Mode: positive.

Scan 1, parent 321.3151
{321.3149 | 100 (precursor); 97.1010 | 60 (C7H13+); 83.0854 | 54 (C6H11+); 95.0854 | 48 (C7H11+); 109.1010 | 42 (C8H13+); 69.0697 | 38 (C5H9+); 81.0697 | 35 (C6H9+); 111.1167 | 31 (C8H15+); 303.3046 | 31 (C22H39+ loss of H2O); 135.1168 | 30 (C10H15+); 121.1011 | 24 (C9H13+); 123.1169 | 21 (C9H15+); 149.1324 | 20 (C11H17+); 111.0806 | 12 (C7H11O+); 71.0854 | 12 (C5H11+); 107.0855 | 11 (C8H11+); 85.1009 | 11 (C6H13+); 67.0540 | 10 (C5H7+); 137.1326 | 10 (C10H17+); 97.0646 | 10 (C6H9O+); 163.1482 | 10 (C12H19+); 125.1324 | 8 (C9H17+)}
Assignment: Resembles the [M+H-H2O]+ spectrum of FA 18:1 (m/z 265.2526); the precursor differs by +C4H8. Ion formula C22H41O+. Most simply C4H8 more (longer chain), position undetermined. Retention 22.1 min.

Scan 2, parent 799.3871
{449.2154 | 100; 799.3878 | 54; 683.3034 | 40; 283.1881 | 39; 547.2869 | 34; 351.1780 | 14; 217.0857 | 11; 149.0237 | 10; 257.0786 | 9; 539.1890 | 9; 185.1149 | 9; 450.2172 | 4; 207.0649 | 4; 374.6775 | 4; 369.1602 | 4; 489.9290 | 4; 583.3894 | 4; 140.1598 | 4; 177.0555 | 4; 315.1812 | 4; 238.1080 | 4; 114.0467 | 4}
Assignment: Unassigned. Retention 20.7 min.

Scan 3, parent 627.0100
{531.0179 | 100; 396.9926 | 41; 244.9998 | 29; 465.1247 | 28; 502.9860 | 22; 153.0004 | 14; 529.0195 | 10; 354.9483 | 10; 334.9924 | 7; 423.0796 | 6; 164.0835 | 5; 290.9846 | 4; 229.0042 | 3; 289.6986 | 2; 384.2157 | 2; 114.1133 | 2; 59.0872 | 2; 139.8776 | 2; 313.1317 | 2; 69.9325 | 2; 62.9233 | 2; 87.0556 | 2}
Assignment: Unassigned. Retention 23.9 min.

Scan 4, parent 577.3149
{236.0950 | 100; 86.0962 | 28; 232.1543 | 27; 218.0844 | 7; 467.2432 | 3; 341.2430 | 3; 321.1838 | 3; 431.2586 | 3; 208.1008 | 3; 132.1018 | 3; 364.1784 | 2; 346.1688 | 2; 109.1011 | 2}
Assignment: No annotation. Retention 23.0 min.

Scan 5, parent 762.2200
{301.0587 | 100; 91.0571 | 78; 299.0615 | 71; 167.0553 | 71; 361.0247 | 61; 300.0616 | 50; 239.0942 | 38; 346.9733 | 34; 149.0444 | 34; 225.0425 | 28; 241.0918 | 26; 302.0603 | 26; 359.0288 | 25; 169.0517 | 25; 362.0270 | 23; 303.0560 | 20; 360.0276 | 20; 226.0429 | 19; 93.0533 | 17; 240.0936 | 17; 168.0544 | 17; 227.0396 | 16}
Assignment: No annotation. Retention 24.1 min.

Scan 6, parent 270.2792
{270.2795 | 100 (precursor); 158.1542 | 75 (C9H20NO+); 71.0854 | 18 (C5H11+); 159.1576 | 6; 57.0698 | 6 (C4H9+)}
Assignment: Ion C17H36NO+, likely [M+H]+ of C17H35NO; structure open. Estimated probability 0.96. Retention 20.8 min.
Candidates for C17H35NO [M+H]+, with the chance of each: 28% N,N-bis(2-ethylhexyl)formamide, CCCCC(CC)CN(C=O)CC(CC)CCCC; 6% N,N-dioctylformamide, CCCCCCCCN(C=O)CCCCCCCC; 4% N-octylnonanamide, CCCCCCCCNC(=O)CCCCCCCC; 62% none of these

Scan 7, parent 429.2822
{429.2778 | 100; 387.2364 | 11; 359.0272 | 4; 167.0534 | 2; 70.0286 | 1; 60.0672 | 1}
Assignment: Unassigned. Retention 24.7 min.

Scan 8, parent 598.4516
{57.0334 | 100 (C3H5O+); 157.1225 | 72 (C9H17O2+); 115.0754 | 69 (C6H11O2+); 99.0805 | 45 (C6H11O+); 59.0489 | 38 (C3H7O+); 81.0699 | 23 (C6H9+); 97.0649 | 21 (C6H9O+); 117.0914 | 13 (C6H13O2+); 362.9246 | 8; 568.8516 | 8; 386.0789 | 8; 471.2133 | 7; 297.1252 | 7; 483.1341 | 7; 291.8543 | 7; 299.2787 | 7; 62.0439 | 7; 468.5558 | 7; 164.0132 | 7; 104.9932 | 7; 178.9218 | 6; 277.0604 | 6}
Assignment: Ion C30H64NO10+, likely [M+NH4]+ of C30H60O10; structure open. Class: Organooxygen compounds. Estimated probability 0.92. Retention 22.3 min.
Candidates for C30H60O10 [M+NH4]+, with the chance of each: 18% C=CCOCC(C)OCC(C)OCC(C)OCC(C)OCC(C)OCC(C)OCC(C)OCC(C)OCC(C)O (in silico); 5% C=CCOC(C)COC(C)COC(C)COC(C)COC(C)COC(C)COC(C)COC(C)COC(C)CO (in silico); 77% none of these

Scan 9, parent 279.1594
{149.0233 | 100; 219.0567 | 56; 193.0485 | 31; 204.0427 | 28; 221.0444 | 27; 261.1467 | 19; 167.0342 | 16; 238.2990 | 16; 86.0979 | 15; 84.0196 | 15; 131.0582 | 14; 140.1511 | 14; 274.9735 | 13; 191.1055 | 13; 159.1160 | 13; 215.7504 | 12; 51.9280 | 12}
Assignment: Not annotated. Retention 25.7 min.

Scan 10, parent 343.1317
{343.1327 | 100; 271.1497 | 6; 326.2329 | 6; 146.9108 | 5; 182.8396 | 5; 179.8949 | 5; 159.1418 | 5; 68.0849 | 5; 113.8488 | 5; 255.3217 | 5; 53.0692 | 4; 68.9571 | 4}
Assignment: No confident match or formula. Retention 24.7 min.

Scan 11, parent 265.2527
{265.2528 | 100 (precursor); 97.1010 | 50 (C7H13+); 95.0854 | 50 (C7H11+); 247.2421 | 43 (C18H31+ loss of H2O); 83.0854 | 39 (C6H11+); 135.1168 | 36 (C10H15+); 109.1010 | 36 (C8H13+); 81.0697 | 34 (C6H9+); 69.0697 | 33 (C5H9+); 121.1011 | 30 (C9H13+); 149.1325 | 27 (C11H17+); 111.1167 | 22 (C8H15+); 123.1168 | 18 (C9H15+); 163.1483 | 15 (C12H19+); 122.0712 | 14; 107.0855 | 12 (C8H11+); 67.0541 | 12 (C5H7+); 93.0697 | 11 (C7H9+); 151.1484 | 10 (C11H19+); 177.1640 | 10 (C13H21+ loss of C5H12O); 137.1324 | 9 (C10H17+); 191.1799 | 8 (C14H23+ loss of C4H10O)}
Assignment: Composition C18H33O+; not identified further. Class: Fatty Acyls. Estimated probability 1.00. Retention 20.7 min.

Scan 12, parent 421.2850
{251.0816 | 100 (C15H11N2O2+); 350.1990 | 36 (C22H26N2O2+•); 322.1631 | 30; 308.1520 | 20 (C19H20N2O2+•); 309.1599 | 17 (C19H21N2O2+); 321.1598 | 14 (C20H21N2O2+); 421.2838 | 9 (precursor); 351.2063 | 3; 364.2100 | 2}
Assignment: Ion C27H37N2O2+, likely [M+H]+ of C27H36N2O2; structure open. Class: Anthracenes. Estimated probability 1.00. Retention 22.8 min.
Candidates for C27H36N2O2 [M+H]+, with the chance of each: 10% 1-(2-ethylhexylamino)-4-(pentylamino)anthracene-9,10-dione, CCCCCNc1ccc(NCC(CC)CCCC)c2c1C(=O)c1ccccc1C2=O; 9% CCCCCCCCNc1ccc(NCCCCC)c2c1C(=O)c1ccccc1C2=O (in silico); 9% CCCCC(CC)CNc1ccc(NCCC(C)C)c2c1C(=O)c1ccccc1C2=O; 72% none of these

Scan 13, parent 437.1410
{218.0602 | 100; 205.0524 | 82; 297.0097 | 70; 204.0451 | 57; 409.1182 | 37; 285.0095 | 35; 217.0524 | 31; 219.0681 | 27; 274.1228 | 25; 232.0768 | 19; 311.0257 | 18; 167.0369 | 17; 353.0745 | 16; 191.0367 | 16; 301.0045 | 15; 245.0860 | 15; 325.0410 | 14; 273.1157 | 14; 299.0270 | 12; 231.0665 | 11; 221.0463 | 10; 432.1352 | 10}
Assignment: Not annotated. Retention 24.9 min.

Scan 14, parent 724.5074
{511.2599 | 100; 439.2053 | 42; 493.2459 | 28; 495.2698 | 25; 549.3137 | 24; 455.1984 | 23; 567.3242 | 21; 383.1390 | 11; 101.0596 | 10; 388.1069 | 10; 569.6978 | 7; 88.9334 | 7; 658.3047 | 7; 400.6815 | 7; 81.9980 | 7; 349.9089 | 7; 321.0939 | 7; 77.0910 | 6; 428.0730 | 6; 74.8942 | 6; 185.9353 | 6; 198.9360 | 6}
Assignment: No annotation. Retention 23.3 min.

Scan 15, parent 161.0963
{161.0961 | 100 (precursor); 133.1012 | 12 (C10H13+ loss of CO); 105.0698 | 9 (C8H9+ loss of C3H4O); 133.0650 | 8 (C9H9O+ loss of C2H4); 146.0731 | 4 (C10H10O+•); 143.0858 | 4 (C11H11+ loss of H2O); 119.0856 | 4 (C9H11+ loss of C2H2O); 120.0559 | 4; 91.0543 | 3 (C7H7+ loss of C4H6O); 119.0607 | 2; 93.0446 | 2; 121.0644 | 2 (C8H9O+ loss of C3H4); 135.0359 | 1; 95.0604 | 1; 114.1362 | 1}
Assignment: Composition C11H13O+; not identified further. Possibly formed in the source. Estimated probability 1.00. Retention 26.4 min.

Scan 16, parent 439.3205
{353.2475 | 100 (C24H33O2+ loss of C5H10O); 354.2510 | 26; 297.1850 | 12 (C20H25O2+); 57.0697 | 9 (C4H9+); 109.1010 | 5 (C8H13+); 243.1379 | 4; 195.1380 | 4; 326.1877 | 3; 139.0753 | 3; 327.1948 | 3; 167.1432 | 3; 149.1325 | 3; 151.1482 | 3; 298.1884 | 2; 257.1899 | 2; 125.0960 | 2; 325.2522 | 2; 95.0853 | 2}
Assignment: Composition C29H43O3+; not identified further. Estimated probability 0.97. Retention 21.1 min.

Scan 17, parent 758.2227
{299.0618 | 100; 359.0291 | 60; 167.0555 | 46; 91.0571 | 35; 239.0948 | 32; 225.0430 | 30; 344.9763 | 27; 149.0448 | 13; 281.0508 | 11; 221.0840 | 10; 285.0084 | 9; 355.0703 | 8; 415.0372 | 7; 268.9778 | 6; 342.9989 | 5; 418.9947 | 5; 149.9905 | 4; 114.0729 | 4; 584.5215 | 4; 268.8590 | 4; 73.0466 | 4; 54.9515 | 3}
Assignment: Not annotated. Retention 24.3 min.

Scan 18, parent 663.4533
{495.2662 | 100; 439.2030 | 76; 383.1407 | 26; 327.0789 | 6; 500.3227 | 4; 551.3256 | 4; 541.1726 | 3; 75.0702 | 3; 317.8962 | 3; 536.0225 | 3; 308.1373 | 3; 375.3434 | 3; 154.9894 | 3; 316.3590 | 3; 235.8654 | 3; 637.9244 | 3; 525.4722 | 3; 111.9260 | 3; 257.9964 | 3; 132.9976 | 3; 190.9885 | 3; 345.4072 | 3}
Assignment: Not annotated. Retention 23.0 min.

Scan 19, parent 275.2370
{275.2372 | 100 (precursor); 257.2265 | 23 (C19H29+ loss of H2O); 123.1167 | 8 (C9H15+); 109.1012 | 7 (C8H13+); 201.1637 | 6 (C15H21+ loss of C4H10O); 149.1327 | 6 (C11H17+); 137.0962 | 5 (C9H13O+); 151.1119 | 5 (C10H15O+); 95.0855 | 5 (C7H11+); 135.1169 | 5 (C10H15+); 147.1165 | 5 (C11H15+); 187.1481 | 4 (C14H19+ loss of C5H12O); 161.1325 | 4 (C12H17+); 133.1009 | 4 (C10H13+); 260.1557 | 4; 159.1167 | 4 (C12H15+); 175.1488 | 4 (C13H19+); 121.1010 | 4 (C9H13+); 165.1273 | 3 (C11H17O+); 163.1482 | 3 (C12H19+); 173.1324 | 3 (C13H17+); 123.0802 | 3 (C8H11O+)}
Assignment: Composition C19H31O+; not identified further. Estimated probability 1.00. Retention 21.2 min.

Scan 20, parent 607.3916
{397.1565 | 100 (C23H26O4P+); 467.2347 | 79 (C28H36O4P+); 327.0782 | 63 (C18H16O4P+); 537.3128 | 24 (C33H46O4P+ loss of C5H10); 71.0853 | 11 (C5H11+); 251.0469 | 8 (C12H12O4P+); 321.1251 | 4 (C17H22O4P+)}
Assignment: Ion C38H56O4P+, likely [M+H]+ of C38H55O4P; structure open. Class: Organic phosphoric acids and derivatives. Estimated probability 0.96. Retention 24.3 min.
Candidates for C38H55O4P [M+H]+, with the chance of each: 11% CCC(C)(C)c1ccc(OP(=O)(Oc2ccccc2)Oc2ccc(C(C)(C)CC)cc2C(C)(C)CC)c(C(C)(C)CC)c1 (in silico); 5% CCC(C)(C)c1ccc(OP(=O)(Oc2ccc(C(C)(C)CC)cc2)Oc2ccc(C(C)(C)CC)cc2C(C)(C)CC)cc1 (in silico); 84% none of these

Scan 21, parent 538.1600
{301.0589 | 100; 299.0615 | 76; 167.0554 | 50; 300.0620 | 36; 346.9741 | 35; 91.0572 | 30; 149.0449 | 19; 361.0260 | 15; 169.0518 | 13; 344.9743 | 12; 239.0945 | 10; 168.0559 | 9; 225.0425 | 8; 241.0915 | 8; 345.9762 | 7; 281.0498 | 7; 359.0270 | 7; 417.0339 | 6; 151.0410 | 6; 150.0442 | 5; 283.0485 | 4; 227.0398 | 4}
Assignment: Not annotated. Retention 24.1 min.

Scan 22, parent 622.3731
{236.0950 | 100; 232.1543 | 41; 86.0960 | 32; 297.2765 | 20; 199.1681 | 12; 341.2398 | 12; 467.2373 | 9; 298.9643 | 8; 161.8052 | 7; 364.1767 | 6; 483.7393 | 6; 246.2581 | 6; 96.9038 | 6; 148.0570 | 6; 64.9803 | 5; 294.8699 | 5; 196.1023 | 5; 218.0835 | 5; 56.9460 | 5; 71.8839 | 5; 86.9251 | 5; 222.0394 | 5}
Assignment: No annotation. Retention 23.0 min.

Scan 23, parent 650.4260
{127.1118 | 100 (C8H15O+); 155.1068 | 86 (C9H15O2+); 249.1480 | 74 (C15H21O3+); 153.0911 | 33 (C9H13O2+); 139.0755 | 27 (C8H11O2+); 231.1378 | 27 (C15H19O2+); 119.0854 | 27 (C9H11+); 121.0647 | 26 (C8H9O+); 291.1955 | 26 (C18H27O3+); 273.1855 | 26 (C18H25O2+); 137.0595 | 25 (C8H9O2+); 133.1011 | 24 (C10H13+); 213.1276 | 21 (C15H17O+); 125.0961 | 21 (C8H13O+); 135.0810 | 20 (C9H11O+); 95.0853 | 20 (C7H11+); 121.1012 | 19 (C9H13+); 171.1164 | 17 (C13H15+); 173.0963 | 16 (C12H13O+); 459.3131 | 16; 161.0962 | 15 (C11H13O+); 93.0696 | 15 (C7H9+)}
Assignment: Ion C36H60NO9+, likely [M+NH4]+ of C36H56O9; structure open. Estimated probability 0.94. Retention 21.0 min.

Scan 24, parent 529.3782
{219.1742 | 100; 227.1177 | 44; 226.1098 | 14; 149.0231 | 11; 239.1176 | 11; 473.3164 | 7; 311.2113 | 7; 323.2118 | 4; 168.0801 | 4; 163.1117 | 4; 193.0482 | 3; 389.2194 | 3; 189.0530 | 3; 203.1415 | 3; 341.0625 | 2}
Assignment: No annotation. Retention 21.6 min.

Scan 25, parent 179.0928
{137.0823 | 100 (C6H9N4+ loss of C2H2O); 95.0602 | 11 (C5H7N2+ loss of C3H4N2O); 179.0927 | 11 (precursor); 133.1011 | 3; 120.0550 | 3; 161.0963 | 2; 161.0826 | 2}
Assignment: Composition C8H11N4O+; not identified further. Estimated probability 1.00. Retention 25.1 min.

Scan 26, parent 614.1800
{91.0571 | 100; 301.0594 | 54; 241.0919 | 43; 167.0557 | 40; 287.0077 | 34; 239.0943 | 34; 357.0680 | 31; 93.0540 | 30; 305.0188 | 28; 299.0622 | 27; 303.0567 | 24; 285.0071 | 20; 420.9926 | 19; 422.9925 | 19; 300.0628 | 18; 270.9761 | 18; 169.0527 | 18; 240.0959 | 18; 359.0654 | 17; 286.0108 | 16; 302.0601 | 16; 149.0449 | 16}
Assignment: Unassigned. Retention 22.5 min.

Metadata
Source given for the study: environmental samples
Mass spectrometer: Q Exactive
Preparation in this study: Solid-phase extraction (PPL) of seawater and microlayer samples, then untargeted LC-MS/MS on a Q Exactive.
Extract: solid-phase extraction (PPL)
Setting: seaspray mesocosm
Material: filter
Project: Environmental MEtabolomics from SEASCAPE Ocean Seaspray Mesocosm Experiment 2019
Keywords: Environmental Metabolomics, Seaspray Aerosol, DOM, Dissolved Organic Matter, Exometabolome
